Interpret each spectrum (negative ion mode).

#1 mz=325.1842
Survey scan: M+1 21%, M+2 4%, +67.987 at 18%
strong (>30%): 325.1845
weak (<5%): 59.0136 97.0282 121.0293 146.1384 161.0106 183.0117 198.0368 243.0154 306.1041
Ion C18H29O3S-, likely [M-H]- of C18H30O3S; structure open. Class: Benzene and substituted derivatives. Confidence 0.94. Observed at 20.9 min. CE 30.
Candidates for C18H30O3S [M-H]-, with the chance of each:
  Dodecylbenzenesulfonic acid, CCCCCCCCCCCCc1ccc(S(=O)(=O)O)cc1, p=30%
  4-dodecan-3-ylbenzenesulfonic acid, CCCCCCCCCC(CC)c1ccc(S(=O)(=O)O)cc1, p=9%
  3-dodecylbenzenesulfonic acid, CCCCCCCCCCCCc1cccc(S(=O)(=O)O)c1, p=6%
  2-dodecylbenzenesulfonic acid, CCCCCCCCCCCCc1ccccc1S(=O)(=O)O, p=4%
  4-dodecan-4-ylbenzenesulfonic acid, CCCCCCCCC(CCC)c1ccc(S(=O)(=O)O)cc1, p=3%
  something else, p=48%
Fragment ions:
  325.1845 precursor
  198.0368 C9H10O3S-•
  183.0117 C8H7O3S-
  121.0293 C7H5O2-
  59.0136 C2H3O2-

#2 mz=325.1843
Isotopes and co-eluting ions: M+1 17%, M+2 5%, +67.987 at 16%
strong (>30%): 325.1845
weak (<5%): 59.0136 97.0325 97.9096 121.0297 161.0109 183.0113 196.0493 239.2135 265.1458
Ion C18H29O3S-, likely [M-H]- of C18H30O3S; structure open. Class: Benzene and substituted derivatives. Confidence 0.94. Observed at 21.5 min. CE 30.
Candidates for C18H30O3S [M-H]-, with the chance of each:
  Dodecylbenzenesulfonic acid, CCCCCCCCCCCCc1ccc(S(=O)(=O)O)cc1, p=30%
  4-dodecan-3-ylbenzenesulfonic acid, CCCCCCCCCC(CC)c1ccc(S(=O)(=O)O)cc1, p=9%
  2-dodecylbenzenesulfonic acid, CCCCCCCCCCCCc1ccccc1S(=O)(=O)O, p=9%
  3-dodecylbenzenesulfonic acid, CCCCCCCCCCCCc1cccc(S(=O)(=O)O)c1, p=6%
  4-dodecan-5-ylbenzenesulfonic acid, CCCCCCCC(CCCC)c1ccc(S(=O)(=O)O)cc1, p=4%
  something else, p=42%
Fragment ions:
  325.1845 precursor
  183.0113 C8H7O3S-
  121.0297 C7H5O2-
  59.0136 C2H3O2-

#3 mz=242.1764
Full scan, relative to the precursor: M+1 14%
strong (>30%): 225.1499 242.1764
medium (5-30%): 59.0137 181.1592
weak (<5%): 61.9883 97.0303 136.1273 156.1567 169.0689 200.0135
Composition C13H24NO3-; not identified further. Class: Fatty Acyls. Confidence 1.00. Observed at 21.6 min. CE 30.
Fragment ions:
  242.1764 precursor
  225.1499 C13H21O3-
  181.1592 C12H21O-
  97.0303 C5H5O2-
  59.0137 C2H3O2-

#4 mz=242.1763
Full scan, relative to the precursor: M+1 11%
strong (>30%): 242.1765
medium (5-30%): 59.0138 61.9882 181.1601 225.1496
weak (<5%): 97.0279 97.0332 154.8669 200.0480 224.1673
Composition C13H24NO3-; not identified further. Class: Fatty Acyls. Confidence 1.00. Observed at 21.5 min. CE 30.
Fragment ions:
  242.1765 precursor
  225.1496 C13H21O3-
  224.1673 C13H22NO2-
  181.1601 C12H21O-
  59.0138 C2H3O2-

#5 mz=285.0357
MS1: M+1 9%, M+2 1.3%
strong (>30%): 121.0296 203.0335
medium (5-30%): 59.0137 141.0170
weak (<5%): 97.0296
No annotation. Observed at 21.3 min. CE 30.

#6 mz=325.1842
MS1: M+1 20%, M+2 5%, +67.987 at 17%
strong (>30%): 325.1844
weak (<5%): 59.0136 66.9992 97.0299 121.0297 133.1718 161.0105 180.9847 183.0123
Ion C18H29O3S-, likely [M-H]- of C18H30O3S; structure open. Class: Benzene and substituted derivatives. Confidence 0.94. Observed at 21.7 min. CE 30.
Candidates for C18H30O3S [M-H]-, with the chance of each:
  Dodecylbenzenesulfonic acid, CCCCCCCCCCCCc1ccc(S(=O)(=O)O)cc1, p=24%
  4-dodecan-3-ylbenzenesulfonic acid, CCCCCCCCCC(CC)c1ccc(S(=O)(=O)O)cc1, p=9%
  2-dodecylbenzenesulfonic acid, CCCCCCCCCCCCc1ccccc1S(=O)(=O)O, p=6%
  3-dodecylbenzenesulfonic acid, CCCCCCCCCCCCc1cccc(S(=O)(=O)O)c1, p=6%
  4-dodecan-6-ylbenzenesulfonic acid, CCCCCCC(CCCCC)c1ccc(S(=O)(=O)O)cc1, p=3%
  something else, p=52%
Fragment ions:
  325.1844 precursor
  183.0123 C8H7O3S-
  121.0297 C7H5O2-
  97.0299 C5H5O2-
  59.0136 C2H3O2-

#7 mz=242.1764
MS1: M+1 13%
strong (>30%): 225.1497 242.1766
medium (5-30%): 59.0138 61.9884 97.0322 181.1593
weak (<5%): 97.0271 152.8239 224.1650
Composition C13H24NO3-; not identified further. Class: Fatty Acyls. Confidence 1.00. Observed at 21.1 min. CE 30.
Fragment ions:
  242.1766 precursor
  225.1497 C13H21O3-
  224.1650 C13H22NO2-
  181.1593 C12H21O-
  59.0138 C2H3O2-

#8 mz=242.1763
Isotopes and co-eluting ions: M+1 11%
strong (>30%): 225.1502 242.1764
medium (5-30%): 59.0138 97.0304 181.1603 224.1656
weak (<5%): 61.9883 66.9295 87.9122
Composition C13H24NO3-; not identified further. Class: Fatty Acyls. Confidence 1.00. Observed at 21.8 min. CE 30.
Fragment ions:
  242.1764 precursor
  225.1502 C13H21O3-
  224.1656 C13H22NO2-
  181.1603 C12H21O-
  97.0304 C5H5O2-
  59.0138 C2H3O2-

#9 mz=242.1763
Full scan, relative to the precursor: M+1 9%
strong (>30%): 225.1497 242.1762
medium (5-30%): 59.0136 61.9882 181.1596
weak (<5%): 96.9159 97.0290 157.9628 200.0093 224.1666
Composition C13H24NO3-; not identified further. Class: Fatty Acyls. Confidence 1.00. Observed at 21.3 min. CE 30.
Fragment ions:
  242.1762 precursor
  225.1497 C13H21O3-
  224.1666 C13H22NO2-
  181.1596 C12H21O-
  97.0290 C5H5O2-
  59.0136 C2H3O2-

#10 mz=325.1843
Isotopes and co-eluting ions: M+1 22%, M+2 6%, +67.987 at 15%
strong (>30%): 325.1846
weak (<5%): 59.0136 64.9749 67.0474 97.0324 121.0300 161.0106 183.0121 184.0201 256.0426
Ion C18H29O3S-, likely [M-H]- of C18H30O3S; structure open. Class: Benzene and substituted derivatives. Confidence 0.95. Observed at 21.8 min. CE 30.
Candidates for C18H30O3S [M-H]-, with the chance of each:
  Dodecylbenzenesulfonic acid, CCCCCCCCCCCCc1ccc(S(=O)(=O)O)cc1, p=30%
  4-dodecan-3-ylbenzenesulfonic acid, CCCCCCCCCC(CC)c1ccc(S(=O)(=O)O)cc1, p=9%
  3-dodecylbenzenesulfonic acid, CCCCCCCCCCCCc1cccc(S(=O)(=O)O)c1, p=6%
  2-dodecylbenzenesulfonic acid, CCCCCCCCCCCCc1ccccc1S(=O)(=O)O, p=4%
  4-dodecan-4-ylbenzenesulfonic acid, CCCCCCCCC(CCC)c1ccc(S(=O)(=O)O)cc1, p=3%
  something else, p=48%
Fragment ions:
  325.1846 precursor
  184.0201 C8H8O3S-•
  183.0121 C8H7O3S-
  121.0300 C7H5O2-
  59.0136 C2H3O2-

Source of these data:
Organism: Mus musculus
Mass spectrometer: Thermo Q Exactive Plus Orbitrap
Run details: time: 48 hours after transfection; strain: N2A Piezo1 knockout cell line; method: negative ionization, reversed phase lipidomics; material: Neuro2A cells; chromatography: Reversed phase; Agilent InfinityLab Poroshell 120 EC-C18 (100 x 3mm,2.7um)
Study: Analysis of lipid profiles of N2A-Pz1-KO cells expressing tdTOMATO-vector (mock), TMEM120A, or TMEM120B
